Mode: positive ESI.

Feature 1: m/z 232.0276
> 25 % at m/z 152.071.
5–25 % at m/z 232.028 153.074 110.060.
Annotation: The ion is C8H10NO5S+. Class: Organic sulfuric acids and derivatives. It comes off at 33 s.
Assigned peaks: 110.060 = C6H8NO+; 152.071 = C8H10NO2+ (SO3 lost); 232.028 = C8H10NO5S+ precursor

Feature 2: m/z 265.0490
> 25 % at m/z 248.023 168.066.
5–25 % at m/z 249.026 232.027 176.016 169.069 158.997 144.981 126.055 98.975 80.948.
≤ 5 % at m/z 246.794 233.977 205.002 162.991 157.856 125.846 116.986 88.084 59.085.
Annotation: Likely formula C8H9NO6S ([M+NH4]+, ion C8H13N2O6S+). Class: Organic sulfuric acids and derivatives. It comes off at 37 s.
Assigned peaks: 98.975 = H3O4S+; 126.055 = C6H8NO2+; 144.981 = CH5O6S+; 158.997 = C2H7O6S+; 168.066 = C8H10NO3+ (H3NO3S lost); 248.023 = C8H10NO6S+ (NH3 lost)

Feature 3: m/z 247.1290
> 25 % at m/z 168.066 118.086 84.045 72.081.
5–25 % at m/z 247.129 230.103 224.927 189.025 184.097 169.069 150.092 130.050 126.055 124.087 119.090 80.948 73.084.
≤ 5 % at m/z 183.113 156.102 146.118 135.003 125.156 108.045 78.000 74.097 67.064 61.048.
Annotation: Likely formula C10H18N2O5 ([M+H]+, ion C10H19N2O5+). Class: Carboxylic acids and derivatives. It comes off at 30 s.
Ranked candidates for C10H18N2O5 [M+H]+: gamma-glutamylvaline, CC(C)C(NC(=O)CCC(N)C(=O)O)C(=O)O: 0.38; 2-amino-5-[[(1S)-1-carboxybutyl]amino]-5-oxopentanoic acid, CCCC(NC(=O)CCC(N)C(=O)O)C(=O)O: 0.16; something else: 0.46
Assigned peaks: 72.081 = C4H10N+; 84.045 = C4H6NO+; 108.045 = C6H6NO+; 118.086 = C5H12NO2+; 126.055 = C6H8NO2+; 130.050 = C5H8NO3+; 146.118 = C7H16NO2+; 150.092 = C9H12NO+ (CH7NO4 lost); 168.066 = C8H10NO3+ (C2H9NO2 lost); 184.097 = C9H14NO3+ (CH5NO2 lost); 230.103 = C10H16NO5+ (NH3 lost); 247.129 = C10H19N2O5+ precursor

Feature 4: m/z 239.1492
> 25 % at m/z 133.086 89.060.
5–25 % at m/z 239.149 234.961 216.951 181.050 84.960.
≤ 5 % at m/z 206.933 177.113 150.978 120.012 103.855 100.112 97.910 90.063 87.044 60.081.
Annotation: The ion is C10H23O6+. Class: Organooxygen compounds. Possibly formed in the source. It comes off at 57 s.
Assigned peaks: 89.060 = C4H9O2+; 133.086 = C6H13O3+; 239.149 = C10H23O6+ precursor

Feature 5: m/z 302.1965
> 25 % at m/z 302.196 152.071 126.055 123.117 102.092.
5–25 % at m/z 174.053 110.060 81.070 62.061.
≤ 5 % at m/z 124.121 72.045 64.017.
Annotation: Likely formula C15H27NO5 ([M+H]+, ion C15H28NO5+). It comes off at 52 s.
Ranked candidates for C15H27NO5 [M+H]+: CC1(C)CC(OC(=O)CCC(=O)O)CC(C)(C)N1CCO: 0.36; something else: 0.64
Assigned peaks: 62.061 = C2H8NO+; 72.045 = C3H6NO+; 81.070 = C6H9+; 102.092 = C5H12NO+; 110.060 = C6H8NO+; 123.117 = C9H15+; 126.055 = C6H8NO2+; 152.071 = C8H10NO2+; 302.196 = C15H28NO5+ precursor

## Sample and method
Species: Homo sapiens
Acquired on: Q Exactive
Sample: material: serum
Dataset: U19 T1000 Serum Untargeted Metabolomics
Accession: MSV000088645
